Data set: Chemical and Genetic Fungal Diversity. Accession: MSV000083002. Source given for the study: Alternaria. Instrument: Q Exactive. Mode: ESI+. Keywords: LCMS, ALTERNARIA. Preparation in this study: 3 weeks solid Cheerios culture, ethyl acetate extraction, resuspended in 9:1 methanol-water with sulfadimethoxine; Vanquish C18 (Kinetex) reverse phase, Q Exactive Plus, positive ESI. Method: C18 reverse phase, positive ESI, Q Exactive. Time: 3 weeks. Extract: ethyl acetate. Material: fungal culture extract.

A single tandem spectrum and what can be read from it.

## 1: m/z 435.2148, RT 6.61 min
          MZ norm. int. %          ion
      65.039            2
      67.054           27      C5H7+
      95.049           70     C6H7O+
      96.052            3
     229.122            1
     311.090            2
     311.127            1
     323.163            2
     339.158            2
     341.173          100 C21H25O4+ loss of C6H6O
     342.177           15
     367.152            7 C22H23O5+ loss of C5H8
     368.156            1
     435.215           14  precursor
Result: Ion formula C27H31O5+; adduct and structure open. This ion alone may not settle the call. (p = 0.92)
